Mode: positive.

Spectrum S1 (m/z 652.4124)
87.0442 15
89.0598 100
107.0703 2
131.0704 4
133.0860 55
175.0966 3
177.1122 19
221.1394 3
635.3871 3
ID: Level 3: C28H58O15 | [M+NH4]+ | HO-PEG14-OH or isomer | C(COCCO)OCCOCCOCCOCCOCCOCCOCCOCCOCCOCCOCCOCCO. RT = 71 s.
Peaks:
  635.3871 C28H59O15+ (NH3 lost)
  221.1394 C10H21O5+
  177.1122 C8H17O4+
  175.0966 C8H15O4+
  133.0860 C6H13O3+
  131.0704 C6H11O3+
  89.0598 C4H9O2+
  87.0442 C4H7O2+

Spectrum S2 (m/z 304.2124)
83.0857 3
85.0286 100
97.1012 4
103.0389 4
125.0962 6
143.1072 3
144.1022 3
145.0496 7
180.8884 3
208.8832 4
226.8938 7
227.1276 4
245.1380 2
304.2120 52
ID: Level 3: CAR 8:0;O | C15H29NO5 | [M+H]+. The places of the oxygens and of any double bond are not determined. RT = 73 s.
Peaks:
  304.2120 precursor
  145.0496 C6H9O4+
  125.0962 C8H13O+
  97.1012 C7H13+
  85.0286 C4H5O2+

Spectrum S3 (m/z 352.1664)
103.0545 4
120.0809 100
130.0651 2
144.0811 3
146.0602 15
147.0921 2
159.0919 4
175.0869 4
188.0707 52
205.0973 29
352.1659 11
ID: H-phe-trp-oh, C20H21N3O3, [M+H]+, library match (level 2). SMILES NC(Cc1ccccc1)C(=O)NC(Cc1c[nH]c2ccccc12)C(=O)O. (Organic acids and derivatives / Carboxylic acids and derivatives). RT = 77 s.
Peaks:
  352.1659 precursor
  205.0973 C11H13N2O2+ (piece *NC(Cc1c[nH]c2ccccc12)C(=O)O)
  188.0707 C11H10NO2+ (piece *C(Cc1c[nH]c2ccccc12)C(=O)O)
  175.0869 C10H11N2O+
  159.0919 C10H11N2+ tryptophan immonium
  146.0602 C9H8NO+
  130.0651 C9H8N+ indolylmethyl (quinolinium)
  120.0809 C8H10N+ phenylalanine immonium
  103.0545 C8H7+

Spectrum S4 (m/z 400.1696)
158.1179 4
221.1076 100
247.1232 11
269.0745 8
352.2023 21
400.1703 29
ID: [M+H]+ of Quetiapine Sulfoxide (C21H25N3O3S); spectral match. c1cccc2c1[S+]([O-])c1ccccc1N=C2N1CCN(CCOCCO)CC1. Class: Organoheterocyclic compounds > Benzothiazepines. RT = 82 s.
Peaks:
  400.1703 precursor
  352.2023 C21H26N3O2+ (OS lost)
  269.0745 C15H13N2OS+
  247.1232 C17H15N2+
  221.1076 C15H13N2+
  158.1179 C8H16NO2+

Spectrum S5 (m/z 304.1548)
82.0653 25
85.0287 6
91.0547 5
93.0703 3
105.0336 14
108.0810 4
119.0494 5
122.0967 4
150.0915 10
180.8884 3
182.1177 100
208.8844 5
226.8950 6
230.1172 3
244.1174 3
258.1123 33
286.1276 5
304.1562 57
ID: Tentative: Cocaine (C17H21NO4, [M+H]+), C12CCC(C(C(=O)OC)C(OC(=O)c3ccccc3)C1)N2C, or a close isomer. Belongs to Benzenoids / Benzene and substituted derivatives. RT = 88 s.
Peaks:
  304.1562 precursor
  182.1177 C10H16NO2+
  150.0915 C9H12NO+
  122.0967 C8H12N+
  119.0494 C8H7O+
  108.0810 C7H10N+
  105.0336 C7H5O+
  93.0703 C7H9+
  91.0547 C7H7+
  82.0653 C5H8N+

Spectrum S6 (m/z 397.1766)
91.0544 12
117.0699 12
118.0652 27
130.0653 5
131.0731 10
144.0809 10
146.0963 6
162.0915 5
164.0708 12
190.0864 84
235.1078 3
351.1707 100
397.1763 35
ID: Level 2: Benazeprilat | C22H24N2O5 | [M+H]+ | C1CC(NC(CCc2ccccc2)C(=O)O)C(=O)N(CC(=O)O)c2ccccc21. Compound class: Organic acids and derivatives > Carboxylic acids and derivatives. RT = 89 s.
Peaks:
  397.1763 precursor
  351.1707 C21H23N2O3+ (CH2O2 lost)
  235.1078 C12H15N2O3+ (piece *NC1CCc2ccccc2N(CC(=O)O)C1=O)
  190.0864 C11H12NO2+
  164.0708 C9H10NO2+
  162.0915 C10H12NO+
  146.0963 C10H12N+
  144.0809 C10H10N+
  131.0731 C9H9N+•
  130.0653 C9H8N+
  118.0652 C8H8N+
  117.0699 C9H9+
  91.0544 C7H7+ benzyl/tropylium

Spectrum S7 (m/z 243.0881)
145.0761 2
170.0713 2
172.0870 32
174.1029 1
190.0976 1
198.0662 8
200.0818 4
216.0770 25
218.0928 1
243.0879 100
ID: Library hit: lumichrome; C12H10N4O2; [M+H]+; Cc1cc2nc3nc(O)nc(O)c3nc2cc1C. Belongs to Organoheterocyclic compounds > Pteridines and derivatives. RT = 97 s.
Peaks:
  243.0879 precursor
  216.0770 C11H10N3O2+ (HCN lost)
  200.0818 C11H10N3O+ (HNCO lost)
  198.0662 C11H8N3O+ (CH3NO lost)
  172.0870 C10H10N3+ (C2HNO2 lost)
  170.0713 C10H8N3+ (C2H3NO2 lost)
  145.0761 C9H9N2+ (C3H2N2O2 lost)

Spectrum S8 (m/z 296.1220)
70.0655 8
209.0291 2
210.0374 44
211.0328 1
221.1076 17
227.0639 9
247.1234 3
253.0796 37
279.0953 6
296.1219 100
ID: [M+H]+ of C17H17N3S; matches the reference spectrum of c1ccc2c(c1)N=C(N1CCNCC1)c1ccccc1S2. Class: Benzothiazepines. RT = 112 s.
Peaks:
  296.1219 precursor
  279.0953 C17H15N2S+ (NH3 lost)
  253.0796 C15H13N2S+ (C2H5N lost)
  247.1234 C17H15N2+ (H3NS lost)
  227.0639 C13H11N2S+ (C4H7N lost)
  221.1076 C15H13N2+ (C2H5NS lost)
  211.0328 C12H7N2S+ (C5H11N lost)
  210.0374 C13H8NS+ (piece *C1=Nc2ccccc2Sc2ccccc21)
  70.0655 C4H8N+

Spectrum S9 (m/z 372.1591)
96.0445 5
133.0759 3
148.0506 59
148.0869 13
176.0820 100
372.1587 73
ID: [M+H]+, C19H22ClN5O, N1(c2cccc(Cl)c2)CCN(CCCn2nc3ccccn3c2=O)CC1, Trazodone [level 2]. Compound class: Organoheterocyclic compounds / Diazinanes. RT = 114 s.
Peaks:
  372.1587 precursor
  176.0820 C9H10N3O+ (piece *CCCn1nc2ccccn2c1=O)
  148.0869 C8H10N3+
  148.0506 C7H6N3O+ (piece *Cn1nc2ccccn2c1=O)
  133.0759 C8H9N2+
  96.0445 C5H6NO+

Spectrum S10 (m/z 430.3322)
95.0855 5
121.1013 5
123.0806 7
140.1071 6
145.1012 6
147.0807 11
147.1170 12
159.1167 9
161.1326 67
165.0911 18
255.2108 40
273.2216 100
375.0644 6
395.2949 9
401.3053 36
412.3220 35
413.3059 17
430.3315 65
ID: Ion formula C27H44NO3+; adduct and structure open. Likely class: Steroids and steroid derivatives. Confidence 1.00. RT = 117 s.
Peaks:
  430.3315 precursor
  413.3059 C27H41O3+ (NH3 lost)
  412.3220 C27H42NO2+ (H2O lost)
  401.3053 C26H41O3+ (CH3N lost)
  395.2949 C27H39O2+ (H2O + NH3 lost)
  273.2216 C19H29O+
  255.2108 C19H27+
  165.0911 C10H13O2+
  161.1326 C12H17+
  159.1167 C12H15+
  147.1170 C11H15+
  147.0807 C10H11O+
  145.1012 C11H13+
  140.1071 C8H14NO+
  123.0806 C8H11O+
  95.0855 C7H11+

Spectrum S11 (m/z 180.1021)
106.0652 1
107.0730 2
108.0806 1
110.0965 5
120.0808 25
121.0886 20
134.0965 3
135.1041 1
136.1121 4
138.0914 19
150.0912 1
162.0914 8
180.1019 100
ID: Ion formula C10H14NO2+; adduct and structure open. Likely class: Pyridines and derivatives. Confidence 1.00. RT = 122 s.
Peaks:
  180.1019 precursor
  162.0914 C10H12NO+ (H2O lost)
  138.0914 C8H12NO+ (C2H2O lost)
  136.1121 C9H14N+ (CO2 lost)
  134.0965 C9H12N+ (CH2O2 lost)
  120.0808 C8H10N+ (C2H4O2 lost)
  110.0965 C7H12N+ (C3H2O2 lost)
  106.0652 C7H8N+ (C3H6O2 lost)

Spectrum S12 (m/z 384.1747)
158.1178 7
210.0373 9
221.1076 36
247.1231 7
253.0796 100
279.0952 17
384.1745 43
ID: Quetiapine, C21H25N3O2S, [M+H]+, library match (level 2). SMILES OCCOCCN1CCN(C2=Nc3ccccc3Sc3ccccc32)CC1. Class: Organoheterocyclic compounds / Benzothiazepines. RT = 124 s.
Peaks:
  384.1745 precursor
  279.0952 C17H15N2S+
  253.0796 C15H13N2S+
  247.1231 C17H15N2+
  221.1076 C15H13N2+
  210.0373 C13H8NS+ (piece *C1=Nc2ccccc2Sc2ccccc21)
  158.1178 C8H16NO2+

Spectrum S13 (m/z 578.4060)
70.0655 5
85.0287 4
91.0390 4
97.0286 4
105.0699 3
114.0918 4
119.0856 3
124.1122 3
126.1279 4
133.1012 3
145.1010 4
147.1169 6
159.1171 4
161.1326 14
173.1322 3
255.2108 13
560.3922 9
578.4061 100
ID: Ion C33H56NO7+, likely [M+H]+ of C33H55NO7; structure open. Likely class: Steroids and steroid derivatives. Confidence 0.99. RT = 124 s.
Candidates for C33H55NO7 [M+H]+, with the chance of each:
  46% CC1CCC2(NC1)OC1CC3C4CCC5CC(OC6OC(CO)C(O)C(O)C6O)CCC5(C)C4CCC3(C)C1C2C
  54% something else
Peaks:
  578.4061 precursor
  255.2108 C19H27+
  173.1322 C13H17+
  161.1326 C12H17+
  159.1171 C12H15+
  147.1169 C11H15+
  145.1010 C11H13+
  133.1012 C10H13+
  126.1279 C8H16N+
  124.1122 C8H14N+
  119.0856 C9H11+
  114.0918 C6H12NO+
  105.0699 C8H9+
  97.0286 C5H5O2+
  91.0390 C3H7O3+
  85.0287 C4H5O2+
  70.0655 C4H8N+

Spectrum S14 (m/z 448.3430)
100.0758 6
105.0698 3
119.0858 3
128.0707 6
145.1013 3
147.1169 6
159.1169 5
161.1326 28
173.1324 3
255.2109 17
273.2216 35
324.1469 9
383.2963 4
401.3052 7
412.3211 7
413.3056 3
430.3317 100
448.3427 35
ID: Ion formula C27H46NO4+; adduct and structure open. Likely class: Steroids and steroid derivatives. Confidence 1.00. RT = 135 s.
Peaks:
  448.3427 precursor
  430.3317 C27H44NO3+ (H2O lost)
  412.3211 C27H42NO2+ (2 H2O lost)
  401.3052 C26H41O3+ (CH5NO lost)
  273.2216 C19H29O+
  255.2109 C19H27+
  161.1326 C12H17+
  159.1169 C12H15+
  147.1169 C11H15+
  128.0707 C6H10NO2+
  100.0758 C5H10NO+

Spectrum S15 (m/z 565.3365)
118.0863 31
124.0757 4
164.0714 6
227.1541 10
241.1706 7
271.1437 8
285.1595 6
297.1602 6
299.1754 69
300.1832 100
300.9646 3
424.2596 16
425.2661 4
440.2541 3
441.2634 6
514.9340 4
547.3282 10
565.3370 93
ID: No annotation. RT = 136 s

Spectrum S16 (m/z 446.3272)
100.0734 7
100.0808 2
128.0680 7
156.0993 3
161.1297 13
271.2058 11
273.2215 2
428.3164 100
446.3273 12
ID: Ion formula C27H44NO4+; adduct and structure open. Likely class: Steroids and steroid derivatives. Confidence 1.00. RT = 141 s.
Peaks:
  446.3273 precursor
  428.3164 C27H42NO3+ (H2O lost)
  271.2058 C19H27O+

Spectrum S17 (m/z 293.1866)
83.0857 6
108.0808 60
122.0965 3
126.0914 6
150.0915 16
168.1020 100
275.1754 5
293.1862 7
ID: Ion formula C16H25N2O3+; adduct and structure open. Confidence 0.98. RT = 142 s.
Peaks:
  293.1862 precursor
  275.1754 C16H23N2O2+ (H2O lost)
  168.1020 C9H14NO2+
  150.0915 C9H12NO+
  126.0914 C7H12NO+
  108.0808 C7H10N+
  83.0857 C6H11+

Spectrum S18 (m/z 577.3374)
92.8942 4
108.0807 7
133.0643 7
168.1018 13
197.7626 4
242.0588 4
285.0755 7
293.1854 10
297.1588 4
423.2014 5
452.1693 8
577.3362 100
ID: Unassigned. RT = 147 s

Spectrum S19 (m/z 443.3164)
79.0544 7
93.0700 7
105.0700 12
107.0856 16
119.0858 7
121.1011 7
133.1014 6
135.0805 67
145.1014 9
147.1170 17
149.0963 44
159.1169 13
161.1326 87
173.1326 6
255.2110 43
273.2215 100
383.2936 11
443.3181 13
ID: Ion formula C28H43O4+; adduct and structure open. Confidence 0.92. RT = 155 s.
Peaks:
  443.3181 precursor
  273.2215 C19H29O+
  255.2110 C19H27+
  173.1326 C13H17+
  161.1326 C12H17+
  159.1169 C12H15+
  149.0963 C10H13O+
  147.1170 C11H15+
  145.1014 C11H13+
  135.0805 C9H11O+
  133.1014 C10H13+
  119.0858 C9H11+
  107.0856 C8H11+
  105.0700 C8H9+
  93.0700 C7H9+
  79.0544 C6H7+

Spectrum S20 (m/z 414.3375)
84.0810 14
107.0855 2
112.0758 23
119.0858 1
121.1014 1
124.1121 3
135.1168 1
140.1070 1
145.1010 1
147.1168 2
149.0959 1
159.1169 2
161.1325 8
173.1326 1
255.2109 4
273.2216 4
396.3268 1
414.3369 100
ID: Ion formula C27H44NO2+; adduct and structure open. Confidence 1.00. RT = 156 s.
Peaks:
  414.3369 precursor
  396.3268 C27H42NO+ (H2O lost)
  273.2216 C19H29O+
  255.2109 C19H27+
  173.1326 C13H17+
  161.1325 C12H17+
  159.1169 C12H15+
  149.0959 C10H13O+
  147.1168 C11H15+
  145.1010 C11H13+
  140.1070 C8H14NO+
  135.1168 C10H15+
  124.1121 C8H14N+
  119.0858 C9H11+
  112.0758 C6H10NO+
  107.0855 C8H11+
  84.0810 C5H10N+

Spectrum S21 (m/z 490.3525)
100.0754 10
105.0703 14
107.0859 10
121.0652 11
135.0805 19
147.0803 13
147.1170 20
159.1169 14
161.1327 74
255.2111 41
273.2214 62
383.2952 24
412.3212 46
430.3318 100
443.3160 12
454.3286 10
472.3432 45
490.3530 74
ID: Ion formula C29H48NO5+; adduct and structure open. Likely class: Steroids and steroid derivatives. Confidence 1.00. RT = 161 s.
Peaks:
  490.3530 precursor
  472.3432 C29H46NO4+ (H2O lost)
  443.3160 C28H43O4+ (CH5NO lost)
  430.3318 C27H44NO3+ (C2H4O2 lost)
  412.3212 C27H42NO2+ (C2H6O3 lost)
  383.2952 C26H39O2+
  273.2214 C19H29O+
  255.2111 C19H27+
  161.1327 C12H17+
  159.1169 C12H15+
  147.1170 C11H15+
  147.0803 C10H11O+
  135.0805 C9H11O+
  121.0652 C8H9O+
  107.0859 C8H11+
  105.0703 C8H9+
  100.0754 C5H10NO+

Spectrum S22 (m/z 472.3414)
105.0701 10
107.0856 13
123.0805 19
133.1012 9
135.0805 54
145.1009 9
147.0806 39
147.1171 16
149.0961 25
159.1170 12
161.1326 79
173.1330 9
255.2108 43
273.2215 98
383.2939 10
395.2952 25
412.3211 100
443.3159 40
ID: Ion formula C29H46NO4+; adduct and structure open. Confidence 0.95. RT = 162 s.
Peaks:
  443.3159 C28H43O4+ (CH3N lost)
  412.3211 C27H42NO2+ (C2H4O2 lost)
  395.2952 C27H39O2+ (C2H7NO2 lost)
  383.2939 C26H39O2+ (C3H7NO2 lost)
  273.2215 C19H29O+
  255.2108 C19H27+
  173.1330 C13H17+
  161.1326 C12H17+
  159.1170 C12H15+
  149.0961 C10H13O+
  147.1171 C11H15+
  147.0806 C10H11O+
  145.1009 C11H13+
  135.0805 C9H11O+
  133.1012 C10H13+
  123.0805 C8H11O+
  107.0856 C8H11+
  105.0701 C8H9+

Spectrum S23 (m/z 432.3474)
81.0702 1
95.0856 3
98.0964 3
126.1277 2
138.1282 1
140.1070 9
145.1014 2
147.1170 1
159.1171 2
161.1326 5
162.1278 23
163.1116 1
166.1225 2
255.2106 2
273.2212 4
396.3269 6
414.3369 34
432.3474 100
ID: Ion C27H46NO3+, likely [M+H]+ of C27H45NO3; structure open. Likely class: Steroids and steroid derivatives. Confidence 0.98. RT = 164 s.
Peaks:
  432.3474 precursor
  414.3369 C27H44NO2+ (H2O lost)
  396.3269 C27H42NO+ (2 H2O lost)
  273.2212 C19H29O+
  255.2106 C19H27+
  166.1225 C10H16NO+
  163.1116 C11H15O+
  162.1278 C11H16N+
  161.1326 C12H17+
  159.1171 C12H15+
  145.1014 C11H13+
  140.1070 C8H14NO+
  138.1282 C9H16N+
  126.1277 C8H16N+
  98.0964 C6H12N+
  95.0856 C7H11+

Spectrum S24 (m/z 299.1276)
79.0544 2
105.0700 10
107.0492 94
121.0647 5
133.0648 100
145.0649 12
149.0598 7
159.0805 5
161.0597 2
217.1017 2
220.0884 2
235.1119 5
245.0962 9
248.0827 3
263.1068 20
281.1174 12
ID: [M+H]+, C18H18O4, C1OC(=O)C(Cc2cccc(O)c2)C1Cc1cccc(O)c1, Enterolactone [level 2]. Belongs to Lignans, neolignans and related compounds > Furanoid lignans. RT = 164 s.
Peaks:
  281.1174 C18H17O3+ (H2O lost)
  263.1068 C18H15O2+ (2 H2O lost)
  245.0962 C18H13O+ (3 H2O lost)
  235.1119 C17H15O+ (CH2O2 + H2O lost)
  217.1017 C17H13+ (CH6O4 lost)
  161.0597 C10H9O2+
  159.0805 C11H11O+
  149.0598 C9H9O2+
  145.0649 C10H9O+
  133.0648 C9H9O+
  121.0647 C8H9O+
  107.0492 C7H7O+ (piece *Cc1cccc(O)c1)
  105.0700 C8H9+

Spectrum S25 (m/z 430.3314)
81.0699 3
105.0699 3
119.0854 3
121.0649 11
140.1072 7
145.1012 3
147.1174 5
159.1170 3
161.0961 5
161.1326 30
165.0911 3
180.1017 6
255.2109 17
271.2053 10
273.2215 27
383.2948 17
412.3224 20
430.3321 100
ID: Best ion formula, uncertain: C27H44NO3+. Confidence 0.74. RT = 164 s.
Peaks:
  430.3321 precursor
  412.3224 C27H42NO2+ (H2O lost)
  383.2948 C26H39O2+ (CH5NO lost)
  273.2215 C19H29O+
  271.2053 C19H27O+
  255.2109 C19H27+
  180.1017 C10H14NO2+
  165.0911 C10H13O2+
  161.1326 C12H17+
  161.0961 C11H13O+
  159.1170 C12H15+
  147.1174 C11H15+
  145.1012 C11H13+
  140.1072 C8H14NO+
  121.0649 C8H9O+
  119.0854 C9H11+
  105.0699 C8H9+
  81.0699 C6H9+

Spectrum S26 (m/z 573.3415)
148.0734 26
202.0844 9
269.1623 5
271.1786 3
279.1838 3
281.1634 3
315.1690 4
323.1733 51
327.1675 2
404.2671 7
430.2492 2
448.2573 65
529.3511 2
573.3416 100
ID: No confident match or formula. RT = 166 s

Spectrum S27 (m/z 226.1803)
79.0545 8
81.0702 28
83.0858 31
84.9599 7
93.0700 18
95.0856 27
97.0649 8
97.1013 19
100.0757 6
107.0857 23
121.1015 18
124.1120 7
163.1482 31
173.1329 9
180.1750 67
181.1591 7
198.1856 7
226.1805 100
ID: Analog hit: Brassylic acid | O=C(O)CCCCCCCCCCCC(=O)O | [M+H-H2O]+ | delta -0.9840 | +HN -O. 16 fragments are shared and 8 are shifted. That gives C13H24NO2+. The formula is firmer than the structure. RT = 166 s.
Peaks:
  226.1805 precursor
  181.1591 C12H21O+ (CH3NO lost)
  180.1750 C12H22N+ (CH2O2 lost)
  173.1329 C13H17+ (2 H2O + NH3 lost)
  163.1482 C12H19+ (CH5NO2 lost)
  124.1120 C8H14N+
  107.0857 C8H11+
  100.0757 C5H10NO+
  97.1013 C7H13+
  97.0649 C6H9O+
  95.0856 C7H11+
  93.0700 C7H9+
  83.0858 C6H11+
  81.0702 C6H9+
  79.0545 C6H7+

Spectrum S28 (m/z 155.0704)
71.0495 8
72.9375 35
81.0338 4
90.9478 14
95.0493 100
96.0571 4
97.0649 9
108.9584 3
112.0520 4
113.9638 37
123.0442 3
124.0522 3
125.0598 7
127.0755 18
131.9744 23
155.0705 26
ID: Ion formula C8H11O3+; adduct and structure open. Confidence 1.00. RT = 168 s.
Peaks:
  155.0705 precursor
  127.0755 C7H11O2+ (CO lost)
  125.0598 C7H9O2+ (CH2O lost)
  97.0649 C6H9O+ (C2H2O2 lost)
  95.0493 C6H7O+ (C2H4O2 lost)
  81.0338 C5H5O+ (C3H6O2 lost)
  71.0495 C4H7O+ (C4H4O2 lost)

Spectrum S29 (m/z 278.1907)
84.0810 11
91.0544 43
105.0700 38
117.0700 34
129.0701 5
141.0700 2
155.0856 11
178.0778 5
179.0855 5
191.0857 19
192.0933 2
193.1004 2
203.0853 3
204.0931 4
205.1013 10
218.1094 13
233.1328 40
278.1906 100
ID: [M+H]+, C20H23N, c12ccccc1CCc1ccccc1C2=CCCN(C)C, Amitriptyline [level 2]. Compound class: Benzenoids > Dibenzocycloheptenes. RT = 170 s.
Peaks:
  278.1906 precursor
  233.1328 C18H17+ (C2H7N lost)
  218.1094 C17H14+•
  205.1013 C16H13+ (piece *C=C1c2ccccc2CCc2ccccc21)
  191.0857 C15H11+ (C5H13N lost)
  179.0855 C14H11+ (C6H13N lost)
  178.0778 C14H10+•
  155.0856 C12H11+
  141.0700 C11H9+
  129.0701 C10H9+
  117.0700 C9H9+
  105.0700 C8H9+
  91.0544 C7H7+ benzyl/tropylium
  84.0810 C5H10N+

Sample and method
The study covers: Homo sapiens, Solanum lycopersicum
MS platform: Q Exactive
Study design: Benchmark dataset of mixtures of four extracts (human serum reference material, two human fecal samples, tomato seedling) combined at defined ratios. Runs were acquired on a Q Exactive under three chromatographic conditions to test ordination methods on gradients of sample proportions.
Extract: 70/30 methanol/water, SPE
Group: mixture percent fecal 1_fecal 2_tomato_serum: 0_50_0_50
Method: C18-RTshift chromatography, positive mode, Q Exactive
Material: mixture of extracts
Dataset: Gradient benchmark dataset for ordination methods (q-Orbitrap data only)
